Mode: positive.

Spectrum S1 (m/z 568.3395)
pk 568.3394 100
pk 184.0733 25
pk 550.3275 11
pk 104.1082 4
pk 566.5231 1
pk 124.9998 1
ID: Fragments are those of a lysophosphatidylcholine. Mass fits LPC 22:6, C30H50NO7P, as [M+H]+. Double-bond position and branching are not determined. Observed at 1.1 min.
Fragment ions: m/z 104.1082 C5H14NO+; m/z 184.0733 C5H15NO4P+; m/z 550.3275 C30H49NO6P+ (H2O lost); m/z 568.3394 precursor

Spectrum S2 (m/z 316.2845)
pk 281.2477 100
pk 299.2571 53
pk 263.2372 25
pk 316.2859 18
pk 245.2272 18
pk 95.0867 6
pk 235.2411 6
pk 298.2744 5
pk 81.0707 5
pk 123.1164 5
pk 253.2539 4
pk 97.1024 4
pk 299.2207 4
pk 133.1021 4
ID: C18H38NO3+; most likely C18H34O3 as [M+NH4]+. No structure assigned. Class: Fatty Acyls. Confidence 0.98. Observed at 1.1 min.
Fragment ions: m/z 81.0707 C6H9+; m/z 95.0867 C7H11+; m/z 123.1164 C9H15+; m/z 245.2272 C18H29+ (H9NO3 lost); m/z 253.2539 C17H33O+ (CH5NO2 lost); m/z 263.2372 C18H31O+ (2 H2O + NH3 lost); m/z 281.2477 C18H33O2+ (H2O + NH3 lost); m/z 298.2744 C18H36NO2+ (H2O lost); m/z 299.2571 C18H35O3+ (NH3 lost); m/z 316.2859 precursor
Ranked candidates for C18H34O3 [M+NH4]+: 19% 10-Oxooctadecanoic acid, CCCCCCCCC(=O)CCCCCCCCC(=O)O; 13% FA 18:1+1O, CCCCCCCCC1OC1CCCCCCCC(=O)O; 10% 9-Oxooctadecanoic acid, CCCCCCCCCC(=O)CCCCCCCC(=O)O; 3% 8-oxo-octadecanoic acid, CCCCCCCCCCC(=O)CCCCCCC(=O)O; 3% 12-Oxooctadecanoic acid, CCCCCCC(=O)CCCCCCCCCCC(=O)O; 52% other

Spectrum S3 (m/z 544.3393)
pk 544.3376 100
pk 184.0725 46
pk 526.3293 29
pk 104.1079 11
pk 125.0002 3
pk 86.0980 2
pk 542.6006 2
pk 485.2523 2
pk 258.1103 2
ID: LPC 20:4, C28H50NO7P, [M+H]+; lysophosphatidylcholine by its class-specific fragments. Observed at 1.2 min.
Fragment ions: m/z 104.1079 C5H14NO+; m/z 125.0002 C2H6O4P+; m/z 184.0725 C9H12O4+•; m/z 258.1103 C8H21NO6P+; m/z 526.3293 C28H49NO6P+ (H2O lost); m/z 544.3376 precursor

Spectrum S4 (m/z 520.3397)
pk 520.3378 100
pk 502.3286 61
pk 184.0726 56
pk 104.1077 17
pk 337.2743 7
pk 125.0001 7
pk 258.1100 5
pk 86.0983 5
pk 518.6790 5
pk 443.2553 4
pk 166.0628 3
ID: LPC 18:2, C26H50NO7P, [M+H]+; lysophosphatidylcholine by its class-specific fragments. Double-bond position and branching are not determined. Observed at 1.3 min.
Fragment ions: m/z 104.1077 C5H14NO+; m/z 125.0001 C2H6O4P+; m/z 166.0628 C5H13NO3P+; m/z 184.0726 C9H12O4+•; m/z 258.1100 C8H21NO6P+; m/z 337.2743 C21H37O3+; m/z 443.2553 C23H40O6P+ (C3H11NO lost); m/z 502.3286 C26H49NO6P+ (H2O lost); m/z 520.3378 precursor

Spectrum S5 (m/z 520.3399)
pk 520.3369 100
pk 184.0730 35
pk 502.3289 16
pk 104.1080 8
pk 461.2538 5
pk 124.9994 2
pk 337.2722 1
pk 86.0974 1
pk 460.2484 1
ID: Level 3: LPC 18:2 | C26H50NO7P | [M+H]+. Observed at 1.4 min.
Fragment ions: m/z 86.0974 C5H12N+; m/z 104.1080 C5H14NO+; m/z 124.9994 C2H6O4P+; m/z 184.0730 C5H15NO4P+; m/z 502.3289 C26H49NO6P+ (H2O lost); m/z 520.3369 precursor

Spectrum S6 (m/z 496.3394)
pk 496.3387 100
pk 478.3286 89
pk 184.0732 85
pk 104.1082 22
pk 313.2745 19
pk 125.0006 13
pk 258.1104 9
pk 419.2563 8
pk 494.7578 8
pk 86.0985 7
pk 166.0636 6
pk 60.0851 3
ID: LPC 16:0, C24H50NO7P, [M+H]+; lysophosphatidylcholine by its class-specific fragments. The spectrum gives chain length, not branching or attachment site. Observed at 1.5 min.
Fragment ions: m/z 104.1082 C5H14NO+; m/z 125.0006 C2H6O4P+; m/z 166.0636 C5H13NO3P+; m/z 184.0732 C5H15NO4P+; m/z 258.1104 C8H21NO6P+; m/z 313.2745 C19H37O3+; m/z 419.2563 C21H40O6P+ (C3H11NO lost); m/z 478.3286 C24H49NO6P+ (H2O lost); m/z 496.3387 precursor

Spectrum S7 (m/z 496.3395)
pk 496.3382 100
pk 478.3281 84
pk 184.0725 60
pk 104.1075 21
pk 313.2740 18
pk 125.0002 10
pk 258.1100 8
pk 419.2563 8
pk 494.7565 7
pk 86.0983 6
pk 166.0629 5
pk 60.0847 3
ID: Lipid: LPC 16:0 (C24H50NO7P, [M+H]+). The spectrum gives chain length, not branching or attachment site. Observed at 1.6 min.
Fragment ions: m/z 104.1075 C5H14NO+; m/z 125.0002 C2H6O4P+; m/z 166.0629 C5H13NO3P+; m/z 184.0725 C9H12O4+•; m/z 258.1100 C8H21NO6P+; m/z 313.2740 C19H37O3+; m/z 419.2563 C21H40O6P+ (C3H11NO lost); m/z 478.3281 C24H49NO6P+ (H2O lost); m/z 496.3382 precursor

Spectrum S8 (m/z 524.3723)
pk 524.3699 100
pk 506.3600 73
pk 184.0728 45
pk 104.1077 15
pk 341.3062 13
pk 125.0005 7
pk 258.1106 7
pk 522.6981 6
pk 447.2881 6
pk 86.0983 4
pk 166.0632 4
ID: LPC 18:0, C26H54NO7P, [M+H]+; lysophosphatidylcholine by its class-specific fragments. The spectrum gives chain length, not branching or attachment site. Observed at 2.3 min.
Fragment ions: m/z 104.1077 C5H14NO+; m/z 125.0005 C2H6O4P+; m/z 166.0632 C5H13NO3P+; m/z 184.0728 C5H15NO4P+; m/z 258.1106 C8H21NO6P+; m/z 341.3062 C21H41O3+; m/z 447.2881 C23H44O6P+ (C3H11NO lost); m/z 506.3600 C26H53NO6P+ (H2O lost); m/z 524.3699 precursor

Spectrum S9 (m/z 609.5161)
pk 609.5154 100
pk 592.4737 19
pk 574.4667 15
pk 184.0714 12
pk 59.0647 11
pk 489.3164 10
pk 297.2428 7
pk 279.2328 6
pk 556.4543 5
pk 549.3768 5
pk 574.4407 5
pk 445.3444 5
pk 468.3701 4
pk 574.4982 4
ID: No confident match or formula. Observed at 2.8 min.

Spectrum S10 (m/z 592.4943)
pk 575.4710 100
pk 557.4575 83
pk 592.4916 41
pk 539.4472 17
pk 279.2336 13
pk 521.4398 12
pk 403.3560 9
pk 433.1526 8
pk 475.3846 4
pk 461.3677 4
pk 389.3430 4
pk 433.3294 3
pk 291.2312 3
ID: C36H66NO5+; most likely C36H62O5 as [M+NH4]+. No structure assigned. Confidence 0.91. Observed at 2.9 min.
Fragment ions: m/z 279.2336 C18H31O2+; m/z 403.3560 C27H47O2+; m/z 521.4398 C36H57O2+ (H9NO3 lost); m/z 539.4472 C36H59O3+ (2 H2O + NH3 lost); m/z 557.4575 C36H61O4+ (H2O + NH3 lost); m/z 575.4710 C36H63O5+ (NH3 lost); m/z 592.4916 precursor

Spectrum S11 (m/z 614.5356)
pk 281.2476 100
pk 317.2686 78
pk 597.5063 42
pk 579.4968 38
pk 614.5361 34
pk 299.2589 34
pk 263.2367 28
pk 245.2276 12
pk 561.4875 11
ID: C36H72NO6+; most likely C36H68O6 as [M+NH4]+. No structure assigned. Confidence 0.91. Observed at 3.0 min.
Fragment ions: m/z 245.2276 C18H29+; m/z 263.2367 C18H31O+; m/z 281.2476 C18H33O2+; m/z 299.2589 C18H35O3+; m/z 317.2686 C18H37O4+; m/z 561.4875 C36H65O4+ (2 H2O + NH3 lost); m/z 579.4968 C36H67O5+ (H2O + NH3 lost); m/z 614.5361 precursor

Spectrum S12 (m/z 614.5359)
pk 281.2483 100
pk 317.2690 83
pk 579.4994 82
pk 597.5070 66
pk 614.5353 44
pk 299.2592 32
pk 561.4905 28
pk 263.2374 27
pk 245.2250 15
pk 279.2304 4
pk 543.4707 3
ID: C36H72NO6+; most likely C36H68O6 as [M+NH4]+. No structure assigned. Confidence 0.90. Observed at 3.1 min.
Fragment ions: m/z 263.2374 C18H31O+; m/z 281.2483 C18H33O2+; m/z 299.2592 C18H35O3+; m/z 317.2690 C18H37O4+; m/z 561.4905 C36H65O4+ (2 H2O + NH3 lost); m/z 579.4994 C36H67O5+ (H2O + NH3 lost); m/z 597.5070 C36H69O6+ (NH3 lost); m/z 614.5353 precursor

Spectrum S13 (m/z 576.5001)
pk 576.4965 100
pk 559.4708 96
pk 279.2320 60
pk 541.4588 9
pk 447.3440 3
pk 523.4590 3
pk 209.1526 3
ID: C36H66NO4+; most likely C36H62O4 as [M+NH4]+. No structure assigned. Class: Fatty Acyls. Confidence 0.98. Observed at 4.0 min.
Fragment ions: m/z 279.2320 C18H31O2+; m/z 559.4708 C36H63O4+ (NH3 lost); m/z 576.4965 precursor

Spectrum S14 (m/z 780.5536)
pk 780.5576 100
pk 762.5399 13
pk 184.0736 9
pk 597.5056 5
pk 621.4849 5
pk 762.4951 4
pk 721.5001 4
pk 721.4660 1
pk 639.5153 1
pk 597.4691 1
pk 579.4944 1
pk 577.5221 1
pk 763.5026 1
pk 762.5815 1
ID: phosphatidylcholine; PC 36:5; C44H78NO8P; [M+H]+. Observed at 4.3 min.
Fragment ions: m/z 184.0736 C5H15NO4P+; m/z 577.5221 C37H69O4+; m/z 639.5153 C38H72O5P+; m/z 780.5576 precursor

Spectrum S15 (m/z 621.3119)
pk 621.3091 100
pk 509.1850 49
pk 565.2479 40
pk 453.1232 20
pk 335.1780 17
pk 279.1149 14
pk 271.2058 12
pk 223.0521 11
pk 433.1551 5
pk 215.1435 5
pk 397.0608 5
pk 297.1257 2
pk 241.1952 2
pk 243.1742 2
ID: C33H51O7P2+; most likely C33H50O7P2 as [M+H]+. No structure assigned. Class: Benzene and substituted derivatives. Confidence 0.95. Observed at 4.6 min.
Fragment ions: m/z 215.1435 C15H19O+; m/z 223.0521 C11H12O3P+; m/z 241.1952 C18H25+; m/z 243.1742 C17H23O+; m/z 271.2058 C19H27O+; m/z 279.1149 C15H20O3P+; m/z 297.1257 C15H22O4P+; m/z 335.1780 C19H28O3P+; m/z 397.0608 C17H19O7P2+; m/z 433.1551 C19H31O7P2+; m/z 453.1232 C21H27O7P2+; m/z 509.1850 C25H35O7P2+; m/z 565.2479 C29H43O7P2+ (C4H8 lost); m/z 621.3091 precursor
Ranked candidates for C33H50O7P2 [M+H]+: 30% CC(C)(C)c1ccc(OP2OCC3(CO2)COP(=O)(Oc2ccc(C(C)(C)C)cc2C(C)(C)C)OC3)c(C(C)(C)C)c1; 4% CC(C)(C)c1ccc(OP2(=O)OCC3(CO2)COP(=O)(c2ccc(C(C)(C)C)cc2C(C)(C)C)OC3)c(C(C)(C)C)c1 (in silico); 66% other

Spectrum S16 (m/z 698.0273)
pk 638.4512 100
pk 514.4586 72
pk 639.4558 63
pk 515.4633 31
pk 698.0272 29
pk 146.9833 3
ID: Unassigned. Observed at 5.1 min.

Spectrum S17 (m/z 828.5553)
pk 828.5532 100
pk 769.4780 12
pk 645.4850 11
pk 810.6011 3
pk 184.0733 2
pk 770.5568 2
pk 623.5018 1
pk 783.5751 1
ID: C46H80NNaO8P+; most likely C46H80NO8P as [M+Na]+. No structure assigned. Class: Glycerophospholipids. Confidence 0.92. Observed at 5.9 min.
Fragment ions: m/z 769.4780 C43H71NaO8P+ (C3H9N lost); m/z 828.5532 precursor

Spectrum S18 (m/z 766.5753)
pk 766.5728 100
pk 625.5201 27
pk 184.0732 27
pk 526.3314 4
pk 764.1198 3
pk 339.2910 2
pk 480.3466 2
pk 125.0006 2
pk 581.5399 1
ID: [M+H]+ of PC O-36:5, C44H80NO7P (rule-based lipid annotation). Sum composition; the individual chains are not resolved. Observed at 6.4 min.
Fragment ions: m/z 125.0006 C2H6O4P+; m/z 184.0732 C5H15NO4P+; m/z 339.2910 C21H39O3+; m/z 480.3466 C24H51NO6P+; m/z 526.3314 C28H49NO6P+; m/z 766.5728 precursor

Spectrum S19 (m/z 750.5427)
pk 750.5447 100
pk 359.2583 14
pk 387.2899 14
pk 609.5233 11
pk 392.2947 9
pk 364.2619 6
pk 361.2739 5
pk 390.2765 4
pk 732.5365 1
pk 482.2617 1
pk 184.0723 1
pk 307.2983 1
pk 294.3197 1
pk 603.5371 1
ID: Ion formula C43H77NO7P+; adduct and structure open. Class: Glycerophospholipids. Confidence 1.00. Observed at 6.9 min.
Fragment ions: m/z 359.2583 C23H35O3+; m/z 361.2739 C23H37O3+; m/z 364.2619 C18H39NO4P+; m/z 387.2899 C25H39O3+; m/z 390.2765 C20H41NO4P+; m/z 603.5371 C39H71O4+; m/z 732.5365 C43H75NO6P+ (H2O lost); m/z 750.5447 precursor

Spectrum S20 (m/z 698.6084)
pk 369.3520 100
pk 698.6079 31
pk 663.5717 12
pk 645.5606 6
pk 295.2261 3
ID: C45H80NO4+; most likely C45H76O4 as [M+NH4]+. No structure assigned. Class: Steroids and steroid derivatives. Confidence 0.98. Observed at 8.6 min.
Fragment ions: m/z 369.3520 C27H45+; m/z 645.5606 C45H73O2+ (2 H2O + NH3 lost); m/z 663.5717 C45H75O3+ (H2O + NH3 lost); m/z 698.6079 precursor

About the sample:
This injection: run type: pooled QC
Study: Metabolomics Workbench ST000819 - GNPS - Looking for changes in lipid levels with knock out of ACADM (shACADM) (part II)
